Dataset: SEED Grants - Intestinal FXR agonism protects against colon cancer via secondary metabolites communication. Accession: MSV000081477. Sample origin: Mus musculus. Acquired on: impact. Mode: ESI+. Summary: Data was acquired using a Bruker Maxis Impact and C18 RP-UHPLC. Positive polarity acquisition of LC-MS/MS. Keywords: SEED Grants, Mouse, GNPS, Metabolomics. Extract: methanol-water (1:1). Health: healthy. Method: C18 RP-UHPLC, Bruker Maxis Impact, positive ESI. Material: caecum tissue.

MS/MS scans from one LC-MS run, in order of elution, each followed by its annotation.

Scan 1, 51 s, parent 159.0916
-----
90.0433 / 14%,
103.0512 / 35%,
115.0542 / 85% "C9H7+ (CH4N2 lost)",
117.0574 / 100% "C8H7N+•",
130.0653 / 93% "C9H8N+ (CH3N lost)",
132.0810 / 64% "C9H10N+ (HCN lost)",
140.0491 / 27%,
142.0652 / 17% "C10H8N+ (NH3 lost)",
143.0680 / 17%,
154.9665 / 13%
-----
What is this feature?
C10H11N2+; most likely C10H10N2 as [M+H]+. No structure assigned. Likely class: Indoles and derivatives.
Candidates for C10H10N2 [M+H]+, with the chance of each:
  1,2,3,4-tetrahydropyrrolo[2,3-b]indole, c1ccc2c3c([nH]c2c1)NCC3 (0.39)
  3-(aziridin-2-yl)-1H-indole, c1ccc2c(C3CN3)c[nH]c2c1 (0.10)
  2-(1H-indol-3-yl)ethanimine, N=CCc1c[nH]c2ccccc12 (0.06)
  not listed (0.45)

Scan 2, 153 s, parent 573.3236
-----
129.0638 / 28%,
171.1495 / 100% "C9H19N2O+",
199.1409 / 59%,
228.1310 / 28%,
229.1182 / 58% "C10H17N2O4+",
256.1662 / 91%,
258.1105 / 38% "C13H14N4O2+•",
327.2000 / 41% "C14H31O8+",
357.1784 / 41% "C17H27NO7+•",
456.2417 / 30%
-----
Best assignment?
C25H45N6O9+; most likely C25H44N6O9 as [M+H]+. No structure assigned. Likely class: Carboxylic acids and derivatives.
Candidates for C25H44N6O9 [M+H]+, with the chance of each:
  CC(NC(=O)CNC(=O)C(NC(=O)C(N)C(C)C)C(C)C)C(=O)NC(CCC(=O)O)C(=O)NC(C(=O)O)C(C)C (in silico) (0.11)
  not listed (0.89)

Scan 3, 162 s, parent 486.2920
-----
157.0968 / 12% "C7H13N2O2+",
157.1343 / 9%,
169.1304 / 6%,
185.0924 / 17% "C8H13N2O3+",
185.1294 / 12%,
209.0919 / 4%,
215.1388 / 100% "C10H19N2O3+",
216.1433 / 9%,
284.1595 / 4% "C13H22N3O4+",
302.1698 / 13% "C13H24N3O5+"
-----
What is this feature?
C22H40N5O7+; most likely C22H39N5O7 as [M+H]+. No structure assigned. Likely class: Polypeptides.
Candidates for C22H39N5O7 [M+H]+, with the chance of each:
  CC(C)CC(N)C(=O)NC(C)C(=O)NC(CO)C(=O)N1CCCC1C(=O)NC(C(=O)O)C(C)C (in silico) (0.09)
  CC(C)CC(NC(=O)C(C)N)C(=O)NC(CO)C(=O)N1CCCC1C(=O)NC(C(=O)O)C(C)C (in silico) (0.03)
  not listed (0.88)

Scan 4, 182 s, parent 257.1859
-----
82.0751 / 7%,
86.0968 / 18% "C5H12N+",
87.1017 / 8%,
98.0964 / 100% "C6H12N+",
99.1003 / 18%,
116.1086 / 12%,
131.0011 / 7%,
144.1034 / 69%,
145.1053 / 11%,
149.0757 / 7%
-----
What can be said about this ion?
C13H25N2O3+; most likely C13H24N2O3 as [M+H]+. No structure assigned. Likely class: Carboxylic acids and derivatives.

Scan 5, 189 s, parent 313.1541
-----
103.0503 / 10% "C3H7N2O2+",
120.0802 / 100% "C8H10N+",
139.0479 / 7%,
149.0581 / 12%,
153.0658 / 7% "C7H9N2O2+",
177.0309 / 8%,
201.0912 / 6% "C13H13O2+",
221.1275 / 7% "C12H17N2O2+ (C6H4O lost)",
227.0802 / 6% "C13H11N2O2+ (C5H10O lost)",
311.1483 / 8%
-----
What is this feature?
C18H21N2O3+; most likely C18H20N2O3 as [M+H]+. No structure assigned. Likely class: Carboxylic acids and derivatives.
Candidates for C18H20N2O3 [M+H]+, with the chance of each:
  Phe-Phe, NC(Cc1ccccc1)C(=O)NC(Cc1ccccc1)C(=O)O (0.38)
  not listed (0.62)

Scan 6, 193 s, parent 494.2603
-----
120.0802 / 100% "C8H10N+",
141.0663 / 16% "C6H9N2O2+",
153.0693 / 9% "C12H9+",
177.1016 / 35% "C10H13N2O+",
198.0872 / 70% "C8H12N3O3+",
199.0915 / 9%,
205.0973 / 10% "C11H13N2O2+",
279.1690 / 21% "C15H23N2O3+",
335.1730 / 27% "C18H25NO5+•",
336.1871 / 8% "C12H26N5O6+"
-----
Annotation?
C23H36N5O7+; most likely C23H35N5O7 as [M+H]+. No structure assigned. Likely class: Polypeptides.

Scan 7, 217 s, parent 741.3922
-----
187.1075 / 53% "C8H15N2O3+",
256.1442 / 63% "C15H18N3O+",
274.1384 / 36% "C11H20N3O5+",
284.1380 / 71% "C16H18N3O2+",
353.1595 / 20%,
371.1702 / 100%,
442.2087 / 19% "C22H28N5O5+",
555.2939 / 35%,
557.2703 / 73% "C27H37N6O7+",
558.2729 / 21%
-----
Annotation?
C36H53N8O9+; most likely C36H52N8O9 as [M+H]+. No structure assigned. Likely class: Polypeptides.
Candidates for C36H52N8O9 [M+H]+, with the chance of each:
  CCC(C)C(NC(=O)C(C)N)C(=O)N1CCCC1C(=O)NC(Cc1c[nH]c2ccccc12)C(=O)NC(CO)C(=O)N1CCCC1C(=O)NC(C)C(=O)O (in silico) (0.12)
  not listed (0.88)

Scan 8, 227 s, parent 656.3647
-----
120.0808 / 29% "C8H10N+",
136.0763 / 33% "C8H10NO+",
233.1645 / 91% "C14H21N2O+",
234.1659 / 15%,
249.1596 / 32% "C14H21N2O2+",
261.1588 / 100% "C15H21N2O2+",
262.1649 / 19%,
277.1537 / 12% "C15H21N2O3+",
283.1279 / 16% "C13H19N2O5+",
374.2434 / 23% "C21H32N3O3+"
-----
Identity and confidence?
C34H50N5O8+; most likely C34H49N5O8 as [M+H]+. No structure assigned.
Candidates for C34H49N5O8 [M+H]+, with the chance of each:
  CC(C)CC(NC(=O)C(N)Cc1ccccc1)C(=O)NC(CC(C)C)C(=O)NC(Cc1ccc(O)cc1)C(=O)NC(C(=O)O)C(C)O (in silico) (0.11)
  not listed (0.89)
